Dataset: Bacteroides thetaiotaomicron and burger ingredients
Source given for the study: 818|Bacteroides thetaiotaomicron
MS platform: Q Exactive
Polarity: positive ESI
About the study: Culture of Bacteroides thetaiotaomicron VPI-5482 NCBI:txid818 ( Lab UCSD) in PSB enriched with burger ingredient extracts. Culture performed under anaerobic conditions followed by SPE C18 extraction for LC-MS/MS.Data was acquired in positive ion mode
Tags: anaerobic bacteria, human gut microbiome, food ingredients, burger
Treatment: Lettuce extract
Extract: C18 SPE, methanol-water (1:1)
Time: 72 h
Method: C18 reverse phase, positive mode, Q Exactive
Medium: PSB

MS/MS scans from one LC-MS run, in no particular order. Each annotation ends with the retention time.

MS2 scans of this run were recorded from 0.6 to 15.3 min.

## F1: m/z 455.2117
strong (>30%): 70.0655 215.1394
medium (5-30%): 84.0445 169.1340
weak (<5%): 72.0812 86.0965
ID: Ion formula C20H31N4O8+; adduct and structure open. Estimated probability 0.96. Eluted at 4.04 min.
Assigned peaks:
70.0655 = C4H8N+
72.0812 = C4H10N+
84.0445 = C4H6NO+
86.0965 = C5H12N+
169.1340 = C9H17N2O+
215.1394 = C10H19N2O3+

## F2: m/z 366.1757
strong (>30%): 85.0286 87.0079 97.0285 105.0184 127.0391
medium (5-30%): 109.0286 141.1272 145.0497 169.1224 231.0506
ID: Ion C15H28NO9+, likely [M+NH4]+ of C15H24O9; structure open. Estimated probability 0.98. Eluted at 6.78 min.
Assigned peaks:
85.0286 = C4H5O2+
87.0079 = C3H3O3+
97.0285 = C5H5O2+
105.0184 = C3H5O4+
109.0286 = C6H5O2+
127.0391 = C6H7O3+
141.1272 = C9H17O+
145.0497 = C6H9O4+
169.1224 = C10H17O2+
Structure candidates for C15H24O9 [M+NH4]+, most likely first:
CCC=CCCOC1OC(COC(=O)CC(=O)O)C(O)C(O)C1O, p=0.43
not listed, p=0.57

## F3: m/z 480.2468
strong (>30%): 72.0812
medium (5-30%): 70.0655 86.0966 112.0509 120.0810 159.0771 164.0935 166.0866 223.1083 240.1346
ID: Ion C22H34N5O7+, likely [M+H]+ of C22H33N5O7; structure open. Likely class: Polypeptides. Estimated probability 0.97. Eluted at 4.79 min.
Assigned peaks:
70.0655 = C4H8N+
72.0812 = C4H10N+
86.0966 = C5H12N+
112.0509 = C4H6N3O+
120.0810 = C8H10N+
159.0771 = C6H11N2O3+
164.0935 = C7H10N5+
166.0866 = C9H12NO2+
223.1083 = C11H15N2O3+
240.1346 = C11H18N3O3+
Structure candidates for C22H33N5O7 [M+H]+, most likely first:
CC(N)C(=O)NC(CO)C(=O)NC(C(=O)NCC(=O)NC(Cc1ccccc1)C(=O)O)C(C)C (in silico), p=0.13
not listed, p=0.87

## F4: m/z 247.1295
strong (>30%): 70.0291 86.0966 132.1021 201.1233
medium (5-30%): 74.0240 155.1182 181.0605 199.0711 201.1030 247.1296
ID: Ion C10H19N2O5+, likely [M+H]+ of C10H18N2O5; structure open. Estimated probability 0.97. Eluted at 2.30 min.
Assigned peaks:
70.0291 = C3H4NO+
74.0240 = C2H4NO2+
86.0966 = C5H12N+
132.1021 = C6H14NO2+
155.1182 = C8H15N2O+ (loss of C2H4O4)
181.0605 = C8H9N2O3+ (loss of C2H10O2)
199.0711 = C8H11N2O4+ (loss of C2H8O)
201.1233 = C9H17N2O3+ (loss of CH2O2)
247.1296 = C10H19N2O5+ (precursor)
Structure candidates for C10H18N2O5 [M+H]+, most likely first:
beta-Aspartylleucine, CC(C)CC(NC(=O)CC(N)C(=O)O)C(=O)O, p=0.43
Asp-Ile, CCC(C)C(NC(=O)C(N)CC(=O)O)C(=O)O, p=0.03
not listed, p=0.54

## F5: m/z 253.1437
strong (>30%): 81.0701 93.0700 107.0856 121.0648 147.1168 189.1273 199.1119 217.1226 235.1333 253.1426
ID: Ion formula C14H21O4+; adduct and structure open. Estimated probability 1.00. Eluted at 7.20 min.
Assigned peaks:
81.0701 = C6H9+
93.0700 = C7H9+
107.0856 = C8H11+
121.0648 = C8H9O+
147.1168 = C11H15+
189.1273 = C13H17O+ (loss of CH2O2 + H2O)
199.1119 = C14H15O+ (loss of 3 H2O)
217.1226 = C14H17O2+ (loss of 2 H2O)
235.1333 = C14H19O3+ (loss of H2O)
253.1426 = C14H21O4+ (precursor)

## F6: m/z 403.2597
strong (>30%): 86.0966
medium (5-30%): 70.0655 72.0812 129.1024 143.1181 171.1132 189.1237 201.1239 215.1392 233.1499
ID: Best formula C23H34N2O4 as [M+H]+; not identified further. Eluted at 4.34 min.
Assigned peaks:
70.0655 = C4H8N+
72.0812 = C4H10N+
86.0966 = C5H12N+
129.1024 = C6H13N2O+
143.1181 = C7H15N2O+
171.1132 = C8H15N2O2+
189.1237 = C8H17N2O3+
201.1239 = C9H17N2O3+
215.1392 = C10H19N2O3+
233.1499 = C10H21N2O4+

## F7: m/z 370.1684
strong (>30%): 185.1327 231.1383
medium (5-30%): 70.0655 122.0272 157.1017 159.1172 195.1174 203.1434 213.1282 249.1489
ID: Ion C18H28NO5S+, likely [M+H]+ of C18H27NO5S; structure open. Estimated probability 0.96. Eluted at 6.37 min.
Assigned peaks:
70.0655 = C4H8N+
122.0272 = C3H8NO2S+
157.1017 = C12H13+
159.1172 = C12H15+
185.1327 = C14H17+
195.1174 = C15H15+
203.1434 = C14H19O+
213.1282 = C15H17O+
231.1383 = C15H19O2+
249.1489 = C15H21O3+

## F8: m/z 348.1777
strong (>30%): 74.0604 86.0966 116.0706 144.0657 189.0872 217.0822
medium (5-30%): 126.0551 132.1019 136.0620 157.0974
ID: Ion C14H26N3O7+, likely [M+H]+ of C14H25N3O7; structure open. Estimated probability 0.98. Eluted at 2.11 min.
Assigned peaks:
74.0604 = C3H8NO+
86.0966 = C5H12N+
116.0706 = C5H10NO2+
126.0551 = C6H8NO2+
132.1019 = C6H14NO2+
144.0657 = C6H10NO3+
157.0974 = C7H13N2O2+
189.0872 = C7H13N2O4+
217.0822 = C8H13N2O5+
Structure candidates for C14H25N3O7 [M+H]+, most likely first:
Asp-Thr-Leu, CC(C)CC(NC(=O)C(NC(=O)C(N)CC(=O)O)C(C)O)C(=O)O, p=0.10
Asp-Thr-Ile, CCC(C)C(NC(=O)C(NC(=O)C(N)CC(=O)O)C(C)O)C(=O)O, p=0.08
not listed, p=0.82

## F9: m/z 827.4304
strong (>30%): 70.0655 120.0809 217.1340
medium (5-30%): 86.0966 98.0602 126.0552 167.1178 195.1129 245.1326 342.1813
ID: Ion formula C40H59N8O11+; adduct and structure open. Estimated probability 0.91. Eluted at 6.53 min.
Assigned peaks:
70.0655 = C4H8N+
86.0966 = C5H12N+
98.0602 = C5H8NO+
120.0809 = C8H10N+
126.0552 = C6H8NO2+
167.1178 = C9H15N2O+
195.1129 = C10H15N2O2+
217.1340 = C13H17N2O+
342.1813 = C19H24N3O3+

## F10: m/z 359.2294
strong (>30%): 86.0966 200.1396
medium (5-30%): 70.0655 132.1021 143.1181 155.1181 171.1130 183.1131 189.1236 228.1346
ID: Ion C16H31N4O5+, likely [M+H]+ of C16H30N4O5; structure open. Likely class: Polypeptides. Estimated probability 0.97. Eluted at 4.49 min.
Assigned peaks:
70.0655 = C4H8N+
86.0966 = C5H12N+
132.1021 = C6H14NO2+
143.1181 = C7H15N2O+
155.1181 = C8H15N2O+
171.1130 = C8H15N2O2+
183.1131 = C9H15N2O2+
189.1236 = C8H17N2O3+
200.1396 = C9H18N3O2+
228.1346 = C10H18N3O3+

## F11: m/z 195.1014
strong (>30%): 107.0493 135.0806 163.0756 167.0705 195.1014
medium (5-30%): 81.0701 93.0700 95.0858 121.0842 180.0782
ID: Ion formula C11H15O3+; adduct and structure open. Estimated probability 1.00. Eluted at 5.81 min.
Assigned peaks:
81.0701 = C6H9+
93.0700 = C7H9+
95.0858 = C7H11+
107.0493 = C7H7O+ (loss of C4H8O2)
135.0806 = C9H11O+ (loss of C2H4O2)
163.0756 = C10H11O2+ (loss of CH4O)
167.0705 = C9H11O3+ (loss of C2H4)
180.0782 = C10H12O3+•
195.1014 = C11H15O3+ (precursor)
Structure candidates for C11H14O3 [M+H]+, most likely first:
2,6-Dimethoxy-4-(1-propenyl)phenol, CC=Cc1cc(OC)c(O)c(OC)c1, p=0.15
not listed, p=0.85

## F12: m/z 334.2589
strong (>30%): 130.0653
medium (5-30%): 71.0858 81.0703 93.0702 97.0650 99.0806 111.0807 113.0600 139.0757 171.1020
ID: Best ion formula, uncertain: C17H36NO5+. Estimated probability 0.76. Eluted at 8.17 min.
Assigned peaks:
71.0858 = C5H11+
81.0703 = C6H9+
93.0702 = C7H9+
97.0650 = C6H9O+
99.0806 = C6H11O+
111.0807 = C7H11O+
113.0600 = C6H9O2+
139.0757 = C8H11O2+
171.1020 = C9H15O3+

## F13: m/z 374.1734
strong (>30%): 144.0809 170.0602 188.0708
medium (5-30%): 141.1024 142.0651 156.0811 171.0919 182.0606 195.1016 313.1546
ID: Ion C19H24N3O5+, likely [M+H]+ of C19H23N3O5; structure open. Estimated probability 0.92. Eluted at 7.12 min.
Assigned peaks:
141.1024 = C7H13N2O+
142.0651 = C10H8N+
144.0809 = C10H10N+
156.0811 = C11H10N+
170.0602 = C11H8NO+
171.0919 = C11H11N2+
182.0606 = C12H8NO+
188.0708 = C11H10NO2+
195.1016 = C11H15O3+
313.1546 = C18H21N2O3+ (loss of CH3NO2)

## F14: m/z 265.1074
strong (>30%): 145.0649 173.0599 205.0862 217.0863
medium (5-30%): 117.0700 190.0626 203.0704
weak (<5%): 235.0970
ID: Ion formula C14H17O5+; adduct and structure open. Estimated probability 1.00. Eluted at 8.06 min.
Assigned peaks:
117.0700 = C9H9+
145.0649 = C10H9O+
173.0599 = C11H9O2+ (loss of C3H8O3)
190.0626 = C11H10O3+•
203.0704 = C12H11O3+ (loss of C2H6O2)
205.0862 = C12H13O3+ (loss of C2H4O2)
217.0863 = C13H13O3+ (loss of CH4O2)
235.0970 = C13H15O4+ (loss of CH2O)

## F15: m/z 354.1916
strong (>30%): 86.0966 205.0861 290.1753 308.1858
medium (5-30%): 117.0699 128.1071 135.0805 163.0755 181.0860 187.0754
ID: Ion C18H28NO6+, likely [M+H]+ of C18H27NO6; structure open. Likely class: Carboxylic acids and derivatives. Estimated probability 0.95. Eluted at 7.44 min.
Assigned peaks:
86.0966 = C5H12N+
117.0699 = C9H9+
128.1071 = C7H14NO+
135.0805 = C9H11O+
163.0755 = C10H11O2+
181.0860 = C10H13O3+
187.0754 = C12H11O2+
205.0861 = C12H13O3+
290.1753 = C17H24NO3+ (loss of CH2O2 + H2O)
308.1858 = C17H26NO4+ (loss of CH2O2)
Structure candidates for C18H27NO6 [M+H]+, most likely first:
CCC(C)C(NC(=O)CC1CCC(=O)C1CC=CCC(=O)O)C(=O)O, p=0.47
not listed, p=0.53

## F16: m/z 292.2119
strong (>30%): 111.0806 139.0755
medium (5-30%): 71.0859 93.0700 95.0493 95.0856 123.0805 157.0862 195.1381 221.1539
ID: Ion C14H30NO5+, likely [M+NH4]+ of C14H26O5; structure open. Estimated probability 0.94. Eluted at 6.93 min.
Assigned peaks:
71.0859 = C5H11+
93.0700 = C7H9+
95.0493 = C6H7O+
95.0856 = C7H11+
111.0806 = C7H11O+
123.0805 = C8H11O+
139.0755 = C8H11O2+
157.0862 = C8H13O3+
195.1381 = C12H19O2+ (loss of C2H11NO3)
221.1539 = C14H21O2+ (loss of H9NO3)
Structure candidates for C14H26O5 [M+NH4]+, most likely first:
CCCCCC(O)C1CC(O)C(CCCC(=O)O)O1, p=0.15
not listed, p=0.85

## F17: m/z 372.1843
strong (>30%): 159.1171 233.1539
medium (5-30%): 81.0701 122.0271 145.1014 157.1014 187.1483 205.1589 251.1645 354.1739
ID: Ion formula C18H30NO5S+; adduct and structure open. Estimated probability 1.00. Eluted at 6.19 min.
Assigned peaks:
81.0701 = C6H9+
122.0271 = C3H8NO2S+
145.1014 = C11H13+
157.1014 = C12H13+
159.1171 = C12H15+
187.1483 = C14H19+
205.1589 = C14H21O+
233.1539 = C15H21O2+
251.1645 = C15H23O3+
354.1739 = C18H28NO4S+ (loss of H2O)

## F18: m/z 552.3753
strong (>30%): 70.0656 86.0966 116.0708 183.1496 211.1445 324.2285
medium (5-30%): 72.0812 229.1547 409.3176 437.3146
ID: Ion C28H50N5O6+, likely [M+H]+ of C28H49N5O6; structure open. Estimated probability 0.95. Eluted at 6.28 min.
Assigned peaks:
70.0656 = C4H8N+
72.0812 = C4H10N+
86.0966 = C5H12N+
116.0708 = C5H10NO2+
183.1496 = C10H19N2O+
211.1445 = C11H19N2O2+
229.1547 = C11H21N2O3+
324.2285 = C17H30N3O3+
409.3176 = C22H41N4O3+
Structure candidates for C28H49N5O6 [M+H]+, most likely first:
CC(C)CC(N)C(=O)N1CCCC1C(=O)NC(CC(C)C)C(=O)N1CCCC1C(=O)NC(CC(C)C)C(=O)O, p=0.22
CCC(C)C(N)C(=O)N1CCCC1C(=O)NC(C(=O)N1CCCC1C(=O)NC(C(=O)O)C(C)CC)C(C)CC (in silico), p=0.14
not listed, p=0.64

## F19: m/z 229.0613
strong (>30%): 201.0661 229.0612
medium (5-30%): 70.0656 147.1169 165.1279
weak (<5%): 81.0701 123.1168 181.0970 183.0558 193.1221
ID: Ion C12H9N2O3+, likely [M+H]+ of C12H8N2O3; structure open. Estimated probability 0.91. Eluted at 7.62 min.
Assigned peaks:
183.0558 = C11H7N2O+ (loss of CH2O2)
201.0661 = C11H9N2O2+ (loss of CO)
229.0612 = C12H9N2O3+ (precursor)
Structure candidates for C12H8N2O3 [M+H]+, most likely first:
1-hydroxy-9H-pyrido[3,4-b]indole-3-carboxylic acid, O=C(O)c1cc2c([nH]c3ccccc32)c(O)n1, p=0.18
4-oxo-1,5-dihydropyrido[3,2-b]indole-2-carboxylic acid, O=C(O)c1cc(=O)c2[nH]c3ccccc3c2[nH]1, p=0.04
6-hydroxy-9H-pyrido[3,4-b]indole-3-carboxylic acid, O=C(O)c1cc2c(cn1)[nH]c1ccc(O)cc12, p=0.03
8-hydroxy-9H-pyrido[3,4-b]indole-3-carboxylic acid, O=C(O)c1cc2c(cn1)[nH]c1c(O)cccc12, p=0.03
not listed, p=0.72

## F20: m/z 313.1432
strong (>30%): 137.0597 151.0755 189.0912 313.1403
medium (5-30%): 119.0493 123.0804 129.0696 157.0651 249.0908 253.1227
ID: Ion formula C19H21O4+; adduct and structure open. Estimated probability 1.00. Eluted at 7.56 min.
Assigned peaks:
119.0493 = C8H7O+
123.0804 = C8H11O+
129.0696 = C10H9+
137.0597 = C8H9O2+
151.0755 = C9H11O2+
157.0651 = C11H9O+
189.0912 = C12H13O2+
249.0908 = C17H13O2+ (loss of C2H8O2)
253.1227 = C17H17O2+ (loss of C2H4O2)
313.1403 = C19H21O4+ (precursor)

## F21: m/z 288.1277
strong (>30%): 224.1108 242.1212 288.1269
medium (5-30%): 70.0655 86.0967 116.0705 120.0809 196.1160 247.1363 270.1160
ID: Ion formula C13H22NO4S+; adduct and structure open. Likely class: Carboxylic acids and derivatives. Estimated probability 0.91. Eluted at 6.28 min.
Assigned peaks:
70.0655 = C4H8N+
86.0967 = C5H12N+
116.0705 = C5H10NO2+
120.0809 = C8H10N+
196.1160 = C11H18NS+ (loss of C2H4O4)
224.1108 = C12H18NOS+ (loss of CH2O2 + H2O)
242.1212 = C12H20NO2S+ (loss of CH2O2)
270.1160 = C13H20NO3S+ (loss of H2O)
288.1269 = C13H22NO4S+ (precursor)

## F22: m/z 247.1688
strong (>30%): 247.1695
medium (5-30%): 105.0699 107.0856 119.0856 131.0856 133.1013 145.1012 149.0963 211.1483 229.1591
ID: Ion formula C16H23O2+; adduct and structure open. Estimated probability 1.00. Eluted at 7.45 min.
Assigned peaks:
105.0699 = C8H9+
107.0856 = C8H11+
119.0856 = C9H11+
131.0856 = C10H11+
133.1013 = C10H13+
145.1012 = C11H13+
149.0963 = C10H13O+ (loss of C6H10O)
211.1483 = C16H19+ (loss of 2 H2O)
229.1591 = C16H21O+ (loss of H2O)
247.1695 = C16H23O2+ (precursor)

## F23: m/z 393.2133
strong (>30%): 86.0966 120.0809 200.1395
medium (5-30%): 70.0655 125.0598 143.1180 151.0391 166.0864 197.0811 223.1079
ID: Ion C19H29N4O5+, likely [M+H]+ of C19H28N4O5; structure open. Likely class: Polypeptides. Estimated probability 0.95. Eluted at 5.39 min.
Assigned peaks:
70.0655 = C4H8N+
86.0966 = C5H12N+
120.0809 = C8H10N+
125.0598 = C7H9O2+
143.1180 = C7H15N2O+
151.0391 = C8H7O3+
166.0864 = C9H12NO2+
197.0811 = C10H13O4+
200.1395 = C9H18N3O2+
223.1079 = C11H15N2O3+

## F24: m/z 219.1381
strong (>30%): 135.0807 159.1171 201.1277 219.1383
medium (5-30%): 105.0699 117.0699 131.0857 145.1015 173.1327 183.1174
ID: Ion formula C14H19O2+; adduct and structure open. Estimated probability 1.00. Eluted at 6.44 min.
Assigned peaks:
105.0699 = C8H9+
117.0699 = C9H9+
131.0857 = C10H11+ (loss of C4H8O2)
135.0807 = C9H11O+ (loss of C5H8O)
145.1015 = C11H13+ (loss of C3H6O2)
159.1171 = C12H15+ (loss of C2H4O2)
173.1327 = C13H17+ (loss of CH2O2)
183.1174 = C14H15+ (loss of 2 H2O)
201.1277 = C14H17O+ (loss of H2O)
219.1383 = C14H19O2+ (precursor)

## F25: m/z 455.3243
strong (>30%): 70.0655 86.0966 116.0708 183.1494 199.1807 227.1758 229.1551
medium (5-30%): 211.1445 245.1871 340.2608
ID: Ion C23H43N4O5+, likely [M+H]+ of C23H42N4O5; structure open. Likely class: Polypeptides. Estimated probability 0.98. Eluted at 6.00 min.
Assigned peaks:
70.0655 = C4H8N+
86.0966 = C5H12N+
116.0708 = C5H10NO2+
183.1494 = C10H19N2O+
199.1807 = C11H23N2O+
211.1445 = C11H19N2O2+
227.1758 = C12H23N2O2+
229.1551 = C11H21N2O3+
245.1871 = C12H25N2O3+
340.2608 = C18H34N3O3+

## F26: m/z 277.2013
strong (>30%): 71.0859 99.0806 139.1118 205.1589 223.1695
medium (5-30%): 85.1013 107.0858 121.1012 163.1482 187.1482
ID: Ion C14H29O5+, likely [M+H]+ of C14H28O5; structure open. Estimated probability 0.99. Eluted at 7.33 min.
Assigned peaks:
71.0859 = C5H11+
85.1013 = C6H13+
99.0806 = C6H11O+
107.0858 = C8H11+
121.1012 = C9H13+
139.1118 = C9H15O+
163.1482 = C12H19+
187.1482 = C14H19+ (loss of H10O5)
205.1589 = C14H21O+ (loss of H8O4)
223.1695 = C14H23O2+ (loss of 3 H2O)

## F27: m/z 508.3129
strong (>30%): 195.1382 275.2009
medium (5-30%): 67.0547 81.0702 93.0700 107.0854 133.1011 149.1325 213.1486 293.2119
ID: Ion C24H46NO10+, likely [M+NH4]+ of C24H42O10; structure open. Estimated probability 0.95. Eluted at 7.93 min.
Assigned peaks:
67.0547 = C5H7+
81.0702 = C6H9+
93.0700 = C7H9+
107.0854 = C8H11+
133.1011 = C10H13+
149.1325 = C11H17+
195.1382 = C12H19O2+
213.1486 = C12H21O3+
275.2009 = C18H27O2+

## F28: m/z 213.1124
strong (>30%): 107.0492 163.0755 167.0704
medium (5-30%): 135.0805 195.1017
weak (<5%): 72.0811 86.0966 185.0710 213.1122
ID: Ion formula C11H17O4+; adduct and structure open. Likely class: Phenols. Estimated probability 1.00. Eluted at 5.80 min.
Assigned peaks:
107.0492 = C7H7O+
135.0805 = C9H11O+ (loss of C2H6O3)
163.0755 = C10H11O2+ (loss of CH6O2)
167.0704 = C9H11O3+ (loss of C2H6O)
195.1017 = C11H15O3+ (loss of H2O)
213.1122 = C11H17O4+ (precursor)

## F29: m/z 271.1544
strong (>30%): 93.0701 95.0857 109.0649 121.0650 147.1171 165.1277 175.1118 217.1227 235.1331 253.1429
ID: Ion formula C14H23O5+; adduct and structure open. Estimated probability 0.99. Eluted at 7.22 min.
Assigned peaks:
93.0701 = C7H9+
95.0857 = C7H11+
109.0649 = C7H9O+
121.0650 = C8H9O+
147.1171 = C11H15+
165.1277 = C11H17O+
175.1118 = C12H15O+ (loss of C2H8O4)
217.1227 = C14H17O2+ (loss of 3 H2O)
235.1331 = C14H19O3+ (loss of 2 H2O)
253.1429 = C14H21O4+ (loss of H2O)

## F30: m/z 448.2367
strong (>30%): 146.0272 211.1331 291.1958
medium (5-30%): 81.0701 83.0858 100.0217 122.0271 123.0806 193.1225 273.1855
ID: Ion C21H38NO7S+, likely [M+H]+ of C21H37NO7S; structure open. Estimated probability 0.91. Eluted at 7.51 min.
Assigned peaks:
81.0701 = C6H9+
83.0858 = C6H11+
100.0217 = C4H6NS+
122.0271 = C3H8NO2S+
123.0806 = C8H11O+
146.0272 = C5H8NO2S+
193.1225 = C12H17O2+
211.1331 = C12H19O3+
273.1855 = C18H25O2+
291.1958 = C18H27O3+

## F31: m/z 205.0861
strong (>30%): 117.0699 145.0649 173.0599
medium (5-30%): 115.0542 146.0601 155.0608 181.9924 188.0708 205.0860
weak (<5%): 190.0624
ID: Ion formula C12H13O3+; adduct and structure open. Likely class: Naphthalenes. Estimated probability 1.00. Eluted at 8.06 min.
Assigned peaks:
115.0542 = C9H7+ (loss of C3H6O3)
117.0699 = C9H9+ (loss of C3H4O3)
145.0649 = C10H9O+ (loss of C2H4O2)
173.0599 = C11H9O2+ (loss of CH4O)
205.0860 = C12H13O3+ (precursor)

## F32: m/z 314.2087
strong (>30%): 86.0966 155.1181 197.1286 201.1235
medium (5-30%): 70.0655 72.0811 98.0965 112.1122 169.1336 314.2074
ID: Ion C15H28N3O4+, likely [M+H]+ of C15H27N3O4; structure open. Likely class: Carboxylic acids and derivatives. Estimated probability 0.78. Eluted at 4.12 min.
Assigned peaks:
70.0655 = C4H8N+
72.0811 = C4H10N+
86.0966 = C5H12N+
98.0965 = C6H12N+
112.1122 = C7H14N+
155.1181 = C8H15N2O+
169.1336 = C9H17N2O+
197.1286 = C10H17N2O2+
201.1235 = C9H17N2O3+
314.2074 = C15H28N3O4+ (precursor)

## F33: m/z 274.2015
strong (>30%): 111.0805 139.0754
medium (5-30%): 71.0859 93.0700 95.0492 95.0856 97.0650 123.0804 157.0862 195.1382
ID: Ion formula C14H28NO4+; adduct and structure open. Estimated probability 1.00. Eluted at 8.14 min.
Assigned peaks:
71.0859 = C5H11+
93.0700 = C7H9+
95.0492 = C6H7O+
95.0856 = C7H11+
97.0650 = C6H9O+
111.0805 = C7H11O+
123.0804 = C8H11O+
139.0754 = C8H11O2+
157.0862 = C8H13O3+
195.1382 = C12H19O2+ (loss of C2H9NO2)

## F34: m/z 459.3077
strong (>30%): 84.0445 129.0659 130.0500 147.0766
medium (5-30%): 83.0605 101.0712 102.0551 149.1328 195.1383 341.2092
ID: Ion C23H43N2O7+, likely [M+H]+ of C23H42N2O7; structure open. Likely class: Carboxylic acids and derivatives. Estimated probability 0.94. Eluted at 7.81 min.
Assigned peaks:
83.0605 = C4H7N2+
84.0445 = C4H6NO+
101.0712 = C4H9N2O+
102.0551 = C4H8NO2+
129.0659 = C5H9N2O2+
130.0500 = C5H8NO3+
147.0766 = C5H11N2O3+
149.1328 = C11H17+
195.1383 = C12H19O2+

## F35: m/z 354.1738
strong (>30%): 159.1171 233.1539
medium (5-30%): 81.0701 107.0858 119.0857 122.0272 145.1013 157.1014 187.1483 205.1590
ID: Ion formula C18H28NO4S+; adduct and structure open. Estimated probability 1.00. Eluted at 7.14 min.
Assigned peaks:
81.0701 = C6H9+
107.0858 = C8H11+
119.0857 = C9H11+
122.0272 = C3H8NO2S+
145.1013 = C11H13+
157.1014 = C12H13+
159.1171 = C12H15+
187.1483 = C14H19+
205.1590 = C14H21O+
233.1539 = C15H21O2+
